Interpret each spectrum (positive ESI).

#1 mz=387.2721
strong, > 10 %	178.1196 [C9H17NNaO+]	205.1303 [C10H18N2NaO+]	206.1329
Interpretation: Ion formula C20H36N4NaO2+; adduct and structure open. Estimated probability 0.98. Observed at 212 s.

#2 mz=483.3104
strong, > 10 %	105.0687 [C8H9+]	107.0841 [C8H11+]	119.0863 [C9H11+]	121.1002 [C9H13+]	131.0854 [C10H11+]	133.0979	145.0976	147.1171 [C11H15+]	149.0947 [C10H13O+]	157.1014 [C12H13+]	159.1155 [C12H15+]	161.1326 [C12H17+]	171.1172 [C13H15+]	173.1319 [C13H17+]	175.1480 [C13H19+]	183.1189	185.1317 [C14H17+]	187.1487 [C14H19+]	189.1618 [C14H21+]	191.1416 [C13H19O+]	201.1233	203.1409 [C14H19O+]	219.1367 [C14H19O2+]	231.1370 [C15H19O2+]	233.1530 [C15H21O2+]	419.2903 [C29H39O2+ loss of CH2O2 + H2O]	437.3034 [C29H41O3+ loss of CH2O2]	483.3065 [C30H43O5+ (precursor)]
Interpretation: Ion formula C30H43O5+; adduct and structure open. Estimated probability 0.96. Observed at 276 s.

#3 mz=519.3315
strong, > 10 %	99.0809 [C6H11O+]	131.0847 [C10H11+]	133.1010 [C10H13+]	145.0992	147.1134	157.1003 [C12H13+]	159.1161 [C12H15+]	163.0755 [C10H11O2+]	171.1175 [C13H15+]	173.1315 [C13H17+]	175.1478 [C13H19+]	185.1322 [C14H17+]	187.1467 [C14H19+]	188.1503	199.1501	203.1411 [C14H19O+]	205.1599 [C14H21O+]	213.1592	215.1413 [C15H19O+]	231.1437	233.1512 [C15H21O2+]	249.1514	267.1662	405.3199	419.2980 [C22H43O7+]	433.3074	473.3299	483.3094 [C30H43O5+ loss of 2 H2O]
Interpretation: Ion C30H47O7+, likely [M+H]+ of C30H46O7; structure open. Estimated probability 0.95. Observed at 277 s.
Chance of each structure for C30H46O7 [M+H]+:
jaligonic acid, CC1(C(=O)O)CCC2(C(=O)O)CCC3(C)C(=CCC4C5(C)CC(O)C(O)C(C)(CO)C5CCC43C)C2C1, p=7%
Corosin, CC1CCC2(C(=O)O)CCC3(C)C(=CCC4C5(C)CC(O)C(O)C(C)(C(=O)O)C5CCC43C)C2C1(C)O, p=3%
something else, p=90%

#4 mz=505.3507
strong, > 10 %	107.0859 [C8H11+]	119.0886	121.1009 [C9H13+]	125.0951 [C8H13O+]	133.1010 [C10H13+]	145.1002 [C11H13+]	147.1177 [C11H15+]	159.1181	161.1319 [C12H17+]	171.1139	173.1324 [C13H17+]	175.1487 [C13H19+]	185.1322 [C14H17+]	187.1477 [C14H19+]	189.1684	199.1476 [C15H19+]	201.1632 [C15H21+]	202.1637	203.1435 [C14H19O+]	205.1588 [C14H21O+]	213.1626 [C16H21+]	215.1773 [C16H23+]	217.1561	219.1366 [C14H19O2+]	219.1774	249.1479 [C15H21O3+]	405.3146 [C29H41O+]	469.3015
Interpretation: Ion C30H49O6+, likely [M+H]+ of C30H48O6; structure open. Estimated probability 0.94. Observed at 285 s.

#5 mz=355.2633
strong, > 10 %	105.0708 [C8H9+]	121.1066	123.1171 [C9H15+]	145.1022 [C11H13+]	145.1226 [C8H17O2+]	157.1027	159.1128	160.1230	161.0980	161.1323 [C12H17+]	173.1306	175.0757 [C11H11O2+]	197.1304 [C15H17+]	201.1624 [C15H21+]	206.1517	225.1603	232.1476	250.1927	277.1848	295.1992	319.2413 [C24H31+ loss of 2 H2O]	320.2512	337.2505 [C24H33O+ loss of H2O]	355.2627 [C24H35O2+ (precursor)]
weak, ≤ 10 %	163.1501	189.1341	197.1045	338.2516
Interpretation: Ion formula C24H35O2+; adduct and structure open. Estimated probability 0.91. Observed at 292 s.

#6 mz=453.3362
strong, > 10 %	95.0856 [C7H11+]	105.0684 [C8H9+]	107.0829	109.0997 [C8H13+]	119.0863 [C9H11+]	133.0983	145.1029	147.1142	149.1348	151.1109 [C10H15O+]	159.1138	161.1363	163.1462	173.1306 [C13H17+]	175.1475 [C13H19+]	185.1322 [C14H17+]	187.1470 [C14H19+]	189.1650 [C14H21+]	191.1761	199.1472 [C15H19+]	201.1624 [C15H21+]	213.1641 [C16H21+]	215.1777 [C16H23+]	219.1737 [C15H23O+]	241.1892	243.2104 [C18H27+]	255.2117	407.3232
Interpretation: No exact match. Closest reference: 3-Hydroxy-11-ursen-28,13-olide, CC1CCC23CCC4(C)C5(C)CCC6C(C)(C)C(O)CCC6(C)C5C=CC4(OC2=O)C3C1C ([M+H-H2O]+ 437.3414), shifted by +15.9949 (+O). That gives C30H45O3+. The scaffold is a hypothesis. Observed at 312 s.

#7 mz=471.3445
strong, > 10 %	105.0687 [C8H9+]	107.0855 [C8H11+]	119.0827	121.1019 [C9H13+]	133.1009 [C10H13+]	143.0843 [C11H11+]	145.1058	147.1171 [C11H15+]	151.1172	159.1178 [C12H15+]	161.1359	163.1455	173.1326 [C13H17+]	175.1483 [C13H19+]	177.1531	183.1193	187.1505	189.1241	189.1637 [C14H21+]	193.0198	199.1485 [C15H19+]	201.1647 [C15H21+]	202.1338	205.1579 [C14H21O+]	209.1354	231.1765	390.3285	407.3304 [C29H43O+ loss of CH2O2 + H2O]
Interpretation: Ion formula C30H47O4+; adduct and structure open. Class: Prenol lipids. Estimated probability 0.99. Observed at 323 s.
Chance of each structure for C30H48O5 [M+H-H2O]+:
euscaphic acid, CC1CCC2(C(=O)O)CCC3(C)C(=CCC4C5(C)CC(O)C(O)C(C)(C)C5CCC43C)C2C1(C)O, p=25%
something else, p=75%

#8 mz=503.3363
strong, > 10 %	109.0996 [C8H13+]	117.0670	119.0863 [C9H11+]	133.1025	147.0775	147.1168 [C11H15+]	159.1171 [C12H15+]	161.1318 [C12H17+]	163.0756 [C10H11O2+]	171.1208	173.1308 [C13H17+]	175.1488 [C13H19+]	177.1626 [C13H21+]	187.1472 [C14H19+]	188.1519	199.1126 [C14H15O+]	201.1636 [C15H21+]	203.1454	205.1608	215.1411 [C15H19O+]	231.1733 [C16H23O+]	233.1587	234.1576	251.1677	422.3026	440.3190	441.3300	485.3240 [C30H45O5+ loss of H2O]
Interpretation: Ion formula C30H47O6+; adduct and structure open. Estimated probability 0.95. Observed at 330 s.

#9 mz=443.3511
strong, > 10 %	95.0858 [C7H11+]	107.0854 [C8H11+]	121.1027	133.1014 [C10H13+]	135.1170 [C10H15+]	145.0998 [C11H13+]	149.1342	157.1041	159.1166 [C12H15+]	163.1096	173.1342	175.1118 [C12H15O+]	183.1210	187.1460	191.1070 [C12H15O2+]	199.1489 [C15H19+]	201.1302	239.1789 [C18H23+]	269.1937	285.1855 [C19H25O2+]	287.2001 [C19H27O2+]	288.2026	363.3015 [C27H39+ loss of C2H8O3]	381.3161 [C27H41O+ loss of C2H6O2]	399.3237 [C27H43O2+ loss of C2H4O]	400.3298	425.3421 [C29H45O2+ loss of H2O]	443.3511 [C29H47O3+ (precursor)]
Interpretation: Ion formula C29H47O3+; adduct and structure open. Estimated probability 1.00. Observed at 340 s.

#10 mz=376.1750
strong, > 10 %	105.0325 [C7H5O+ benzoyl]	149.0593 [C9H9O2+ (piece *CCOC(=O)c1ccccc1)]	150.0633
Interpretation: Best structure, with high confidence: Triethylene glycol dibenzoate, O=C(OCCOCCOCCOC(=O)c1ccccc1)c1ccccc1 (C20H22O6, [M+NH4]+). Estimated probability 0.96. Observed at 340 s.
Chance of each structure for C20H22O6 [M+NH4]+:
Triethylene glycol dibenzoate, O=C(OCCOCCOCCOC(=O)c1ccccc1)c1ccccc1, p=96%
something else, p=4%

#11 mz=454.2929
strong, > 10 %	159.1131	171.1164 [C13H15+]	282.2782 [C18H36NO+]	313.2743 [C19H37O3+]	314.2710
weak, ≤ 10 %	95.0853 [C7H11+]	123.1157 [C9H15+]	146.1051	149.0110	155.0130	183.0790	187.0407	203.1411 [C14H19O+]	210.1426	211.1554	213.1335	221.1333 [C17H17+]	231.1380 [C15H19O2+]	237.1704	258.1075 [C8H21NO6P+]	260.1413	272.1618 [C10H27NO5P+]	273.1087 [C9H22O7P+]	283.2851	312.0215	315.1515	351.3017 [C19H44O3P+]	392.2015
Interpretation: LPE 16:0, C21H44NO7P, [M+H]+; lysophosphatidylethanolamine by its class-specific fragments. Observed at 359 s.

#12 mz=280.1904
strong, > 10 %	224.1291 [C12H18NO3+ loss of C4H8]	225.1324	280.1893 [C16H26NO3+ (precursor)]
weak, ≤ 10 %	194.0800 [C10H12NO3+ loss of C6H14]	195.0896
Interpretation: Ion C16H26NO3+, likely [M+H]+ of C16H25NO3; structure open. Estimated probability 0.95. Observed at 360 s.

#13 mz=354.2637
strong, > 10 %	109.1009 [C8H13+]	136.1102	137.0985	147.0813 [C10H11O+]	154.1244	165.0928	182.1166 [C10H16NO2+]	200.1276 [C10H18NO3+]	224.1284 [C12H18NO3+]	294.2415 [C18H32NO2+ loss of C2H4O2]	312.2511 [C18H34NO3+ loss of C2H2O]
weak, ≤ 10 %	95.0870	155.1241	164.1072 [C10H14NO+]	175.9993	178.1171	182.0824	183.1032	196.1295	201.1551	218.1196	230.1036	242.1388 [C12H20NO4+]	250.1482	258.9726	295.2399	352.3651	354.2634 [C20H36NO4+ (precursor)]
Interpretation: Ion formula C20H36NO4+; adduct and structure open. Estimated probability 1.00. Observed at 368 s.

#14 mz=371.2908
strong, > 10 %	95.0846 [C7H11+]	109.0971	118.0653 [C8H8N+]	121.1055	122.0956 [C8H12N+]	136.1115 [C9H14N+]	137.0979	137.1150	138.1013	155.1058 [C9H15O2+]	164.1134	165.1066	182.1199	200.1223	312.2541 [C18H34NO3+ loss of C2H5NO]
weak, ≤ 10 %	119.0848 [C9H11+]	139.8908	154.1211 [C9H16NO+]	157.0985	181.1502	201.1876	247.9395	290.0720	290.9225	296.2933 [C19H38NO+ loss of CHNO3]	319.9910	324.3294	352.2121
Interpretation: Ion formula C20H39N2O4+; adduct and structure open. Estimated probability 0.94. Observed at 414 s.

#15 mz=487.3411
strong, > 10 %	331.1914 [C20H27O4+]	381.3143 [C27H41O+]	423.3266 [C29H43O2+ loss of CH2O2 + H2O]	469.3313 [C30H45O4+ loss of H2O]	470.3361
weak, ≤ 10 %	123.1149	135.1146	137.0990	137.1294	149.0966 [C10H13O+]	161.0929	163.1532	165.1287	285.1804	353.2828 [C25H37O+]	360.1966	410.2899	416.2928	427.3261	451.3117	471.3434
Interpretation: Ion C30H47O5+, likely [M+H]+ of C30H46O5; structure open. Estimated probability 0.91. Observed at 428 s.

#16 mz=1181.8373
strong, > 10 %	411.3627 [C29H47O+]	412.3651	429.3721 [C29H49O2+]	591.4242
weak, ≤ 10 %	413.3731	430.3785	592.4289
Interpretation: Ion formula C70H117O14+; adduct and structure open. Estimated probability 0.92. Observed at 442 s.
Chance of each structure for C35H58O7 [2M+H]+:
CCC(CCC(C)C1CCC2C3C(=O)C=C4CC(OC5OC(CO)C(O)C(O)C5O)CCC4(C)C3CCC12C)C(C)C, p=30%
something else, p=70%

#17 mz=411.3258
strong, > 10 %	173.0958 [C12H13O+]	174.0970	175.1107 [C12H15O+]	191.1073 [C12H15O2+]	192.1069	393.3160 [C28H41O+ loss of H2O]
weak, ≤ 10 %	121.0642 [C8H9O+]	145.0982	149.1331 [C11H17+]	159.1141	187.1135	189.0916 [C12H13O2+]	212.1148	213.1290	215.1444 [C15H19O+]	267.1800	394.3203	411.3221 [C28H43O2+ (precursor)]
Interpretation: Ion formula C28H43O2+; adduct and structure open. Class: Steroids and steroid derivatives. Estimated probability 1.00. Observed at 468 s.

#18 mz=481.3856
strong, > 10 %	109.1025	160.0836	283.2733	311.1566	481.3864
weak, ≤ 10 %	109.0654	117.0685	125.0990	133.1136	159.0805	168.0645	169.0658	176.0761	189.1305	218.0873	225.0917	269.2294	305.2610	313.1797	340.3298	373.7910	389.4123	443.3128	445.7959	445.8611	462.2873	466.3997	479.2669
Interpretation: No annotation. Observed at 474 s.

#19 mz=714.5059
strong, > 10 %	239.2354 [C16H31O+]	317.2503	573.4879 [C37H65O4+]	574.4919	575.4966
weak, ≤ 10 %	107.0828	123.1174 [C9H15+]	131.0924	135.1161 [C10H15+]	137.1333 [C10H17+]	173.1300	261.2193 [C18H29O+]	282.2763 [C18H36NO+]	304.2561	313.2804	407.1428	421.2512	574.4282	576.5215
Interpretation: Lipid: PE 34:3 (C39H72NO8P, [M+H]+). Observed at 494 s.

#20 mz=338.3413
strong, > 10 %	256.2635 [C16H34NO+ loss of C6H10]	257.2661	338.3410 [C22H44NO+ (precursor)]
Interpretation: Ion C22H44NO+, likely [M+H]+ of C22H43NO; structure open. Class: Fatty Acyls. Estimated probability 0.99. Observed at 499 s.
Chance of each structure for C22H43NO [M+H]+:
N-cyclohexylhexadecanamide, CCCCCCCCCCCCCCCC(=O)NC1CCCCC1, p=53%
something else, p=47%

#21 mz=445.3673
strong, > 10 %	107.0855 [C8H11+]	119.0862 [C9H11+]	131.0854 [C10H11+]	137.1291	145.1024	157.0984	159.1160 [C12H15+]	173.0998	175.1111 [C12H15O+]	183.1170 [C14H15+]	185.1306 [C14H17+]	189.1323	195.1185	197.1302	199.1082	199.1510	201.1292	213.1639 [C16H21+]	215.1426 [C15H19O+]	223.1504	233.1542 [C15H21O2+]	241.1864	251.1813	269.1929	273.1848 [C18H25O2+]	287.2007 [C19H27O2+]	427.3575 [C29H47O2+ loss of H2O]	445.3643 [C29H49O3+ (precursor)]
Interpretation: Ion formula C29H49O3+; adduct and structure open. Estimated probability 0.95. Observed at 501 s.

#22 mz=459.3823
strong, > 10 %	149.1301	151.0861	158.1105	161.0918	165.0923	173.0956 [C12H13O+]	175.0723	175.0850	175.1128 [C12H15O+]	177.0917 [C11H13O2+]	185.0913	189.0871	189.1281 [C13H17O+]	191.1056 [C12H15O2+]	202.0968	203.1078 [C13H15O2+]	205.1195	217.1219 [C14H17O2+]	219.1397	225.1216	231.1367 [C15H19O2+]	397.3283	425.3569
weak, ≤ 10 %	185.1177 [C10H17O3+]	191.0939	198.1060	204.1077	206.1255
Interpretation: Ion formula C30H51O3+; adduct and structure open. Estimated probability 0.90. Observed at 537 s.

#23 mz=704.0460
strong, > 10 %	182.9609 [C3HClFN2O4+]	192.8729	435.9663	478.7321	497.0985	497.7662	513.0290	530.5844	547.0538	562.0202	564.0164	578.7223	584.7237	602.0030 [C16H16ClF3NO18+]	602.0428	612.7956	619.9825	622.0236	629.9401	643.9528	644.0112 [C18H18ClF3NO19+ loss of CH4N2O]	644.9948 [C18H17ClF3O20+ loss of CH5N3]	646.0662	685.9659	694.8818	698.0070
weak, ≤ 10 %	535.1936	621.7389
Interpretation: Formula C19H21ClF3N3O20 ([M+H]+), rings plus double bonds: 9. No structure assigned. Observed at 775 s.

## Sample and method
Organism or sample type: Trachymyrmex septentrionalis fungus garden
Instrument: maXis
Method: C18 UHPLC, maXis Q-TOF ESI
Extract: DCM:MeOH 2:1
Material: fungus garden
Study: 20180213 NSF FGA metadata MassIVE
